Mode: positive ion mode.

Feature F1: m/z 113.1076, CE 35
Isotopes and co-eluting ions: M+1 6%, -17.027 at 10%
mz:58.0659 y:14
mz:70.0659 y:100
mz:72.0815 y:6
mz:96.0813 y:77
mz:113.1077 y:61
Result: Likely formula C6H12N2 ([M+H]+, ion C6H13N2+). It comes off at 14.3 min.
Peaks: 113.1077 = C6H13N2+ precursor | 96.0813 = C6H10N+ (loss of NH3) | 72.0815 = C4H10N+ (loss of C2H3N) | 70.0659 = C4H8N+ (loss of C2H5N) | 58.0659 = C3H8N+ (loss of C3H5N)

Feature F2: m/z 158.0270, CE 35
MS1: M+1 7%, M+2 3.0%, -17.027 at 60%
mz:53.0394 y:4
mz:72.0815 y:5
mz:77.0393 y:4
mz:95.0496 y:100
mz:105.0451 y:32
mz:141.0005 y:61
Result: C6H7NO2S, seen as [M+H]+. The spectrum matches Benzenesulfonamide, N=S(=O)(O)c1ccccc1 (MSI level 2). It comes off at 14.6 min.
Peaks: 141.0005 = C6H5O2S+ (loss of NH3) | 95.0496 = C6H7O+ (loss of HNOS) | 77.0393 = C6H5+ phenyl | 53.0394 = C4H5+ (loss of C2H3NO2S)

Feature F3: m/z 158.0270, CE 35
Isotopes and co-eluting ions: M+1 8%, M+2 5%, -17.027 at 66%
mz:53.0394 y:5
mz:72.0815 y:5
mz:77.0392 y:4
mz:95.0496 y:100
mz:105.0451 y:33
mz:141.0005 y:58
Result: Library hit: Benzenesulfonamide; C6H7NO2S; [M+H]+; N=S(=O)(O)c1ccccc1. It comes off at 14.8 min.
Peaks: 141.0005 = C6H5O2S+ (loss of NH3) | 95.0496 = C6H7O+ (loss of HNOS) | 77.0392 = C6H5+ phenyl | 53.0394 = C4H5+ (loss of C2H3NO2S)

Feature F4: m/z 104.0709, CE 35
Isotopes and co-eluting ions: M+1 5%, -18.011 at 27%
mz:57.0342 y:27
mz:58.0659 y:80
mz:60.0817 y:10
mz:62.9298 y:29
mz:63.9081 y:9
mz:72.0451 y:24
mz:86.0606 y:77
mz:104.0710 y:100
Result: Likely formula C4H9NO2 ([M+H]+, ion C4H10NO2+). It comes off at 15.1 min.
Candidates for C4H9NO2 [M+H]+, with the chance of each: 3-aminoisobutanoic acid, CC(CN)C(=O)O: 0.46 | other: 0.54
Peaks: 104.0710 = C4H10NO2+ precursor | 86.0606 = C4H8NO+ (loss of H2O) | 72.0451 = C3H6NO+ (loss of CH4O) | 60.0817 = C3H10N+ (loss of CO2) | 58.0659 = C3H8N+ (loss of CH2O2) | 57.0342 = C3H5O+ (loss of CH5NO)

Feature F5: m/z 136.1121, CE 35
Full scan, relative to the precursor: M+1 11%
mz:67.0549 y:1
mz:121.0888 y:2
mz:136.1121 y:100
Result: Composition C9H14N+; not identified further. It comes off at 14.3 min.
Peaks: 136.1121 = C9H14N+ precursor | 121.0888 = C8H11N+• | 67.0549 = C5H7+ (loss of C4H7N)

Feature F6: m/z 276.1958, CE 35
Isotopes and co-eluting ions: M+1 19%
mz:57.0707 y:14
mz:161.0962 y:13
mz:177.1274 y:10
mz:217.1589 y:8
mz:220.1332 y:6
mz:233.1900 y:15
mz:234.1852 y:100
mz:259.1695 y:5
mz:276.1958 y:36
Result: Composition C17H26NO2+; not identified further. It comes off at 14.4 min.
Candidates for C17H25NO2 [M+H]+, with the chance of each: CC(C)(C)c1cc(C2CC(=O)N2)cc(C(C)(C)C)c1O (in silico): 0.10 | 3-(3,5-ditert-butyl-2-hydroxyphenyl)prop-2-enamide, CC(C)(C)c1cc(C=CC(N)=O)c(O)c(C(C)(C)C)c1: 0.03 | other: 0.87
Peaks: 276.1958 = C17H26NO2+ precursor | 259.1695 = C17H23O2+ (loss of NH3) | 234.1852 = C15H24NO+ (loss of C2H2O) | 233.1900 = C16H25O+ (loss of HNCO) | 220.1332 = C13H18NO2+ (loss of C4H8) | 217.1589 = C15H21O+ (loss of C2H5NO) | 177.1274 = C12H17O+ (loss of C5H9NO) | 161.0962 = C11H13O+ (loss of C6H13NO) | 57.0707 = C4H9+

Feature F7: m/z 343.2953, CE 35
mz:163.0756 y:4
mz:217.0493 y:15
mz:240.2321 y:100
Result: Composition C19H39N2O3+; not identified further. It comes off at 15.1 min.
Peaks: 240.2321 = C15H30NO+ (loss of C4H9NO2) | 163.0756 = C10H11O2+ (loss of C9H28N2O)

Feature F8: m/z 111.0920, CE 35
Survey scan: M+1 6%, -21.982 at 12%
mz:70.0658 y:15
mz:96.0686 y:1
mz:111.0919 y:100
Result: Composition C6H11N2+; not identified further. It comes off at 14.5 min.
Peaks: 111.0919 = C6H11N2+ precursor | 70.0658 = C4H8N+ (loss of C2H3N)

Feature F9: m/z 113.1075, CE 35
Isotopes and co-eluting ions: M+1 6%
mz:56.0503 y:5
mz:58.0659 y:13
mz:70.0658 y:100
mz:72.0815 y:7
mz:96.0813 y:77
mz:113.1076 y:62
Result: Likely formula C6H12N2 ([M+H]+, ion C6H13N2+). It comes off at 14.5 min.
Peaks: 113.1076 = C6H13N2+ precursor | 96.0813 = C6H10N+ (loss of NH3) | 72.0815 = C4H10N+ (loss of C2H3N) | 70.0658 = C4H8N+ (loss of C2H5N) | 58.0659 = C3H8N+ (loss of C3H5N) | 56.0503 = C3H6N+ (loss of C3H7N)

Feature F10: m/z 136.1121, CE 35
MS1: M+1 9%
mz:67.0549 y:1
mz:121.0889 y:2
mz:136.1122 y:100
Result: Composition C9H14N+; not identified further. It comes off at 14.9 min.
Peaks: 136.1122 = C9H14N+ precursor | 121.0889 = C8H11N+• | 67.0549 = C5H7+ (loss of C4H7N)

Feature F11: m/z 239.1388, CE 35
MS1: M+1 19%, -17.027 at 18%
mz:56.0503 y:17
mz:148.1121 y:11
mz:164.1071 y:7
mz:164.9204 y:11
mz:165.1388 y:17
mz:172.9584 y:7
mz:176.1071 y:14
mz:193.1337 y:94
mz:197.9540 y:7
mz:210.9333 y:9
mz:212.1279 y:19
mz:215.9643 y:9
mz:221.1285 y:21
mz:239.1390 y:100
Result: Composition C12H19N2O3+; not identified further. It comes off at 14.3 min.
Candidates for C12H18N2O3 [M+H]+, with the chance of each: O=C(O)C1C2CNCC(C2)C2CCCC(=O)N21: 0.04 | 2-amino-6-(2-formyl-5-methylpyrrol-1-yl)hexanoic acid, Cc1ccc(C=O)n1CCCCC(N)C(=O)O (in silico): 0.04 | O=C(O)C1CC2(CN1)CC1(CCCC1)NC2=O: 0.03 | other: 0.89
Peaks: 239.1390 = C12H19N2O3+ precursor | 221.1285 = C12H17N2O2+ (loss of H2O) | 212.1279 = C11H18NO3+ (loss of HCN) | 193.1337 = C11H17N2O+ (loss of CH2O2) | 176.1071 = C11H14NO+ (loss of CH5NO2) | 165.1388 = C10H17N2+ (loss of C2H2O3) | 164.1071 = C10H14NO+ (loss of C2H5NO2) | 148.1121 = C10H14N+ (loss of C2H5NO3) | 56.0503 = C3H6N+ (loss of C9H13NO3)

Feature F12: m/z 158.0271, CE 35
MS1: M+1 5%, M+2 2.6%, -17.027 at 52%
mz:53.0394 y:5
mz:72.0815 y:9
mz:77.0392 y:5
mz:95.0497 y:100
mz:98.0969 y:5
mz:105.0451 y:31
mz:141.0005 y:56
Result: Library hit: Benzenesulfonamide; C6H7NO2S; [M+H]+; N=S(=O)(O)c1ccccc1. It comes off at 14.4 min.
Peaks: 141.0005 = C6H5O2S+ (loss of NH3) | 95.0497 = C6H7O+ (loss of HNOS) | 77.0392 = C6H5+ phenyl | 53.0394 = C4H5+ (loss of C2H3NO2S)

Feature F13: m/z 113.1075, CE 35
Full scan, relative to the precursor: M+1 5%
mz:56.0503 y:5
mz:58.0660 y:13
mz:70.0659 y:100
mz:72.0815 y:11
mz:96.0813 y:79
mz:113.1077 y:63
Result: Likely formula C6H12N2 ([M+H]+, ion C6H13N2+). It comes off at 14.9 min.
Peaks: 113.1077 = C6H13N2+ precursor | 96.0813 = C6H10N+ (loss of NH3) | 72.0815 = C4H10N+ (loss of C2H3N) | 70.0659 = C4H8N+ (loss of C2H5N) | 58.0660 = C3H8N+ (loss of C3H5N) | 56.0503 = C3H6N+ (loss of C3H7N)

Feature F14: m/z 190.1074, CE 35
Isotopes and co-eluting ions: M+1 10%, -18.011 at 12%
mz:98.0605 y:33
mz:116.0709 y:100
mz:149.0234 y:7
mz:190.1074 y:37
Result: Composition C8H16NO4+; not identified further. It comes off at 14.5 min.
Peaks: 190.1074 = C8H16NO4+ precursor | 116.0709 = C5H10NO2+ (loss of C3H6O2) | 98.0605 = C5H8NO+ (loss of C3H8O3)

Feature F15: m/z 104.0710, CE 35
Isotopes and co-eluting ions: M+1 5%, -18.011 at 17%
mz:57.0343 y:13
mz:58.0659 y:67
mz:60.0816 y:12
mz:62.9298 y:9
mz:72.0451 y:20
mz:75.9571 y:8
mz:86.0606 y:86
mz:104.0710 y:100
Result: Likely formula C4H9NO2 ([M+H]+, ion C4H10NO2+). It comes off at 14.4 min.
Candidates for C4H9NO2 [M+H]+, with the chance of each: 3-aminoisobutanoic acid, CC(CN)C(=O)O: 0.46 | other: 0.54
Peaks: 104.0710 = C4H10NO2+ precursor | 86.0606 = C4H8NO+ (loss of H2O) | 72.0451 = C3H6NO+ (loss of CH4O) | 60.0816 = C3H10N+ (loss of CO2) | 58.0659 = C3H8N+ (loss of CH2O2) | 57.0343 = C3H5O+ (loss of CH5NO)

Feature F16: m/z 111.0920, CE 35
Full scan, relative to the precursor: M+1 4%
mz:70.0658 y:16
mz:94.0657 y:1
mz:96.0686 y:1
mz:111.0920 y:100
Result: Composition C6H11N2+; not identified further. It comes off at 15.2 min.
Peaks: 111.0920 = C6H11N2+ precursor | 94.0657 = C6H8N+ (loss of NH3) | 70.0658 = C4H8N+ (loss of C2H3N)

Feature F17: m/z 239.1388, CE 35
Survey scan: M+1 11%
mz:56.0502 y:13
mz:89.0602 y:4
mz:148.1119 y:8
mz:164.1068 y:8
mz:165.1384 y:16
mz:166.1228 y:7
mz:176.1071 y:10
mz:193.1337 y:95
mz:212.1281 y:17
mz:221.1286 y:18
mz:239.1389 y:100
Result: Composition C12H19N2O3+; not identified further. It comes off at 15.1 min.
Candidates for C12H18N2O3 [M+H]+, with the chance of each: O=C(O)C1C2CNCC(C2)C2CCCC(=O)N21: 0.04 | 2-amino-6-(2-formyl-5-methylpyrrol-1-yl)hexanoic acid, Cc1ccc(C=O)n1CCCCC(N)C(=O)O (in silico): 0.04 | O=C(O)C1CC2(CN1)CC1(CCCC1)NC2=O: 0.03 | other: 0.89
Peaks: 239.1389 = C12H19N2O3+ precursor | 221.1286 = C12H17N2O2+ (loss of H2O) | 212.1281 = C11H18NO3+ (loss of HCN) | 193.1337 = C11H17N2O+ (loss of CH2O2) | 176.1071 = C11H14NO+ (loss of CH5NO2) | 166.1228 = C10H16NO+ (loss of C2H3NO2) | 165.1384 = C10H17N2+ (loss of C2H2O3) | 164.1068 = C10H14NO+ (loss of C2H5NO2) | 148.1119 = C10H14N+ (loss of C2H5NO3) | 56.0502 = C3H6N+ (loss of C9H13NO3)

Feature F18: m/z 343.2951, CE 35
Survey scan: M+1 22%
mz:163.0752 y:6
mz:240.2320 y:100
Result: Composition C19H39N2O3+; not identified further. It comes off at 14.8 min.
Peaks: 240.2320 = C15H30NO+ (loss of C4H9NO2) | 163.0752 = C10H11O2+ (loss of C9H28N2O)

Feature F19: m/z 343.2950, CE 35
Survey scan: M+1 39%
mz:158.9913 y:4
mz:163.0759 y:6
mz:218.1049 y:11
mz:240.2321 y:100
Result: Composition C19H39N2O3+; not identified further. It comes off at 14.6 min.
Peaks: 240.2321 = C15H30NO+ (loss of C4H9NO2) | 163.0759 = C10H11O2+ (loss of C9H28N2O)

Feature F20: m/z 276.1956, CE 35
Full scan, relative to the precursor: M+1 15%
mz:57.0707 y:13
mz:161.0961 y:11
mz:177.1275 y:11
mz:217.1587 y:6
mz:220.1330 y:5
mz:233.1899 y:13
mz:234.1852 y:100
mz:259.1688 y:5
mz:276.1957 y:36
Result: Composition C17H26NO2+; not identified further. It comes off at 14.6 min.
Candidates for C17H25NO2 [M+H]+, with the chance of each: CC(C)(C)c1cc(C2CC(=O)N2)cc(C(C)(C)C)c1O (in silico): 0.10 | 3-(3,5-ditert-butyl-2-hydroxyphenyl)prop-2-enamide, CC(C)(C)c1cc(C=CC(N)=O)c(O)c(C(C)(C)C)c1: 0.03 | other: 0.87
Peaks: 276.1957 = C17H26NO2+ precursor | 234.1852 = C15H24NO+ (loss of C2H2O) | 233.1899 = C16H25O+ (loss of HNCO) | 220.1330 = C13H18NO2+ (loss of C4H8) | 217.1587 = C15H21O+ (loss of C2H5NO) | 177.1275 = C12H17O+ (loss of C5H9NO) | 161.0961 = C11H13O+ (loss of C6H13NO) | 57.0707 = C4H9+

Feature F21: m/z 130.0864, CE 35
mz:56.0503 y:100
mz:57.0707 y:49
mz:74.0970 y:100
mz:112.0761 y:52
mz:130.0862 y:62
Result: Composition C6H12NO2+; not identified further. It comes off at 15.2 min.
Candidates for C6H11NO2 [M+H]+, with the chance of each: Isonipecotic acid, O=C(O)C1CCNCC1: 0.14 | other: 0.86
Peaks: 130.0862 = C6H12NO2+ precursor | 112.0761 = C6H10NO+ (loss of H2O) | 74.0970 = C4H12N+ (loss of C2O2) | 57.0707 = C4H9+ (loss of C2H3NO2) | 56.0503 = C3H6N+ (loss of C3H6O2)

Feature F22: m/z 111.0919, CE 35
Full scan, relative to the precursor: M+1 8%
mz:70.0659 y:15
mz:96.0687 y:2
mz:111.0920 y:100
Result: Composition C6H11N2+; not identified further. It comes off at 14.8 min.
Peaks: 111.0920 = C6H11N2+ precursor | 70.0659 = C4H8N+ (loss of C2H3N)

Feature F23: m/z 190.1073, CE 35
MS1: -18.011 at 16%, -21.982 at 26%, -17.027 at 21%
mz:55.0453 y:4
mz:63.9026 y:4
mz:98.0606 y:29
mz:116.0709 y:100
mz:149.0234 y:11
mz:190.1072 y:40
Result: Composition C8H16NO4+; not identified further. Likely class: Carboxylic acids and derivatives. It comes off at 14.7 min.
Peaks: 190.1072 = C8H16NO4+ precursor | 116.0709 = C5H10NO2+ (loss of C3H6O2) | 98.0606 = C5H8NO+ (loss of C3H8O3)

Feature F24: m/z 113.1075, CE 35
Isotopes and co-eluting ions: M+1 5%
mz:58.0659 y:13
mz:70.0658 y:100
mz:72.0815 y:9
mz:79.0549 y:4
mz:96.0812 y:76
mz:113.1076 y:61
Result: Likely formula C6H12N2 ([M+H]+, ion C6H13N2+). It comes off at 14.7 min.
Peaks: 113.1076 = C6H13N2+ precursor | 96.0812 = C6H10N+ (loss of NH3) | 72.0815 = C4H10N+ (loss of C2H3N) | 70.0658 = C4H8N+ (loss of C2H5N) | 58.0659 = C3H8N+ (loss of C3H5N)

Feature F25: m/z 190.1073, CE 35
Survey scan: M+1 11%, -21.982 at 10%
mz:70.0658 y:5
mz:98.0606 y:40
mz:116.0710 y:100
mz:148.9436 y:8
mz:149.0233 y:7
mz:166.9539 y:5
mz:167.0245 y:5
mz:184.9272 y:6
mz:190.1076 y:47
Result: Composition C8H16NO4+; not identified further. It comes off at 14.3 min.
Peaks: 190.1076 = C8H16NO4+ precursor | 116.0710 = C5H10NO2+ (loss of C3H6O2) | 98.0606 = C5H8NO+ (loss of C3H8O3) | 70.0658 = C4H8N+ (loss of C4H8O4)

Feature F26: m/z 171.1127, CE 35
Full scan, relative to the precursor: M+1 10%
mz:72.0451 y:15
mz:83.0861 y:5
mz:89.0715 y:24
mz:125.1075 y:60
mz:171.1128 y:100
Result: Likely formula C8H14N2O2 ([M+H]+, ion C8H15N2O2+). It comes off at 15.1 min.
Peaks: 171.1128 = C8H15N2O2+ precursor | 125.1075 = C7H13N2+ (loss of CH2O2) | 89.0715 = C3H9N2O+ (loss of C5H6O) | 83.0861 = C6H11+ (loss of C2H4N2O2) | 72.0451 = C3H6NO+ (loss of C5H9NO)

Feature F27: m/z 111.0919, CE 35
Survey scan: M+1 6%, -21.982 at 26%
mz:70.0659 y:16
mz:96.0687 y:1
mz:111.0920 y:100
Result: Composition C6H11N2+; not identified further. It comes off at 14.3 min.
Peaks: 111.0920 = C6H11N2+ precursor | 70.0659 = C4H8N+ (loss of C2H3N)

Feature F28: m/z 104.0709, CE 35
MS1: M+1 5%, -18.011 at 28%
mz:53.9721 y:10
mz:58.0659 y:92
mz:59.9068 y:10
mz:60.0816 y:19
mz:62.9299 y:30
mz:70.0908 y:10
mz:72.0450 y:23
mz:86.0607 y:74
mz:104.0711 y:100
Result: Likely formula C4H9NO2 ([M+H]+, ion C4H10NO2+). It comes off at 14.6 min.
Candidates for C4H9NO2 [M+H]+, with the chance of each: 3-aminoisobutanoic acid, CC(CN)C(=O)O: 0.46 | other: 0.54
Peaks: 104.0711 = C4H10NO2+ precursor | 86.0607 = C4H8NO+ (loss of H2O) | 72.0450 = C3H6NO+ (loss of CH4O) | 60.0816 = C3H10N+ (loss of CO2) | 58.0659 = C3H8N+ (loss of CH2O2)

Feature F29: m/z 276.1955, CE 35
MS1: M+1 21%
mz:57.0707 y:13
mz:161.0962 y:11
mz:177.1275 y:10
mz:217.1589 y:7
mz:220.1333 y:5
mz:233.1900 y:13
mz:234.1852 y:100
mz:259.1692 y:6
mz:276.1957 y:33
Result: Composition C17H26NO2+; not identified further. It comes off at 14.8 min.
Candidates for C17H25NO2 [M+H]+, with the chance of each: CC(C)(C)c1cc(C2CC(=O)N2)cc(C(C)(C)C)c1O (in silico): 0.10 | 3-(3,5-ditert-butyl-2-hydroxyphenyl)prop-2-enamide, CC(C)(C)c1cc(C=CC(N)=O)c(O)c(C(C)(C)C)c1: 0.03 | other: 0.87
Peaks: 276.1957 = C17H26NO2+ precursor | 259.1692 = C17H23O2+ (loss of NH3) | 234.1852 = C15H24NO+ (loss of C2H2O) | 233.1900 = C16H25O+ (loss of HNCO) | 220.1333 = C13H18NO2+ (loss of C4H8) | 217.1589 = C15H21O+ (loss of C2H5NO) | 177.1275 = C12H17O+ (loss of C5H9NO) | 161.0962 = C11H13O+ (loss of C6H13NO) | 57.0707 = C4H9+

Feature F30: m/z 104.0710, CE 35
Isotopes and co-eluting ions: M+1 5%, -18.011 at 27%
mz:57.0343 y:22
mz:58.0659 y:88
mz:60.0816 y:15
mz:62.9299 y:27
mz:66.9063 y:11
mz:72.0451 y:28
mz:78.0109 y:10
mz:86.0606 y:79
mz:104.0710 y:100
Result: Likely formula C4H9NO2 ([M+H]+, ion C4H10NO2+). It comes off at 14.9 min.
Candidates for C4H9NO2 [M+H]+, with the chance of each: 3-aminoisobutanoic acid, CC(CN)C(=O)O: 0.46 | other: 0.54
Peaks: 104.0710 = C4H10NO2+ precursor | 86.0606 = C4H8NO+ (loss of H2O) | 72.0451 = C3H6NO+ (loss of CH4O) | 60.0816 = C3H10N+ (loss of CO2) | 58.0659 = C3H8N+ (loss of CH2O2) | 57.0343 = C3H5O+ (loss of CH5NO)

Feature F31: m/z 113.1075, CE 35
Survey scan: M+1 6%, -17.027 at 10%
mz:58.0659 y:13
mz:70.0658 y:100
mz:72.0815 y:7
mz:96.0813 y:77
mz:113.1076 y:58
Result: Likely formula C6H12N2 ([M+H]+, ion C6H13N2+). It comes off at 15.0 min.
Peaks: 113.1076 = C6H13N2+ precursor | 96.0813 = C6H10N+ (loss of NH3) | 72.0815 = C4H10N+ (loss of C2H3N) | 70.0658 = C4H8N+ (loss of C2H5N) | 58.0659 = C3H8N+ (loss of C3H5N)

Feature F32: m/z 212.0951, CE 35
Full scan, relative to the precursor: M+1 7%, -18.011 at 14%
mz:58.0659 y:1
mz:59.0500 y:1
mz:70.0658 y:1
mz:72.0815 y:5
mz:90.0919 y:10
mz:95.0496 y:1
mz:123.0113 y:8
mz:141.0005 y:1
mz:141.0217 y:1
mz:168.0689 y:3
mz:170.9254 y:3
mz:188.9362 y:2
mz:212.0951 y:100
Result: Composition C7H18NO4S+; not identified further. It comes off at 14.3 min.
Candidates for C7H17NO4S [M+H]+, with the chance of each: C[N+](C)(CCO)CCCS(=O)(=O)[O-]: 0.30 | other: 0.70
Peaks: 212.0951 = C7H18NO4S+ precursor | 168.0689 = C5H14NO3S+ (loss of C2H4O) | 141.0217 = C3H9O4S+ (loss of C4H9N) | 123.0113 = C3H7O3S+ (loss of C4H11NO) | 95.0496 = C6H7O+ (loss of CH11NO3S) | 90.0919 = C4H12NO+ (loss of C3H6O3S) | 72.0815 = C4H10N+ (loss of C3H8O4S) | 70.0658 = C4H8N+ (loss of C3H10O4S) | 59.0500 = C3H7O+ (loss of C4H11NO3S) | 58.0659 = C3H8N+ (loss of C4H10O4S)

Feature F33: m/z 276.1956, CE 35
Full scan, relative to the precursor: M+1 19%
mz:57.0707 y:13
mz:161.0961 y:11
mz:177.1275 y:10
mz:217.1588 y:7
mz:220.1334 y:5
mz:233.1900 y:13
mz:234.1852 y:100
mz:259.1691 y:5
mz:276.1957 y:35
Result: Composition C17H26NO2+; not identified further. It comes off at 15.0 min.
Candidates for C17H25NO2 [M+H]+, with the chance of each: CC(C)(C)c1cc(C2CC(=O)N2)cc(C(C)(C)C)c1O (in silico): 0.10 | 3-(3,5-ditert-butyl-2-hydroxyphenyl)prop-2-enamide, CC(C)(C)c1cc(C=CC(N)=O)c(O)c(C(C)(C)C)c1: 0.03 | other: 0.87
Peaks: 276.1957 = C17H26NO2+ precursor | 259.1691 = C17H23O2+ (loss of NH3) | 234.1852 = C15H24NO+ (loss of C2H2O) | 233.1900 = C16H25O+ (loss of HNCO) | 220.1334 = C13H18NO2+ (loss of C4H8) | 217.1588 = C15H21O+ (loss of C2H5NO) | 177.1275 = C12H17O+ (loss of C5H9NO) | 161.0961 = C11H13O+ (loss of C6H13NO) | 57.0707 = C4H9+

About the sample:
Mass spectrometer: Q Exactive
Run details: method: HILIC positive mode DDA; setting: Puget Sound seawater, 8 m depth, summer; dose: 90 nM; material: marine particulate matter on filter; latitude and longitude as deposited: 48.15 N, 123.01 W; treatment: 13C7,15N-labelled homarine; time: 24 hours
Data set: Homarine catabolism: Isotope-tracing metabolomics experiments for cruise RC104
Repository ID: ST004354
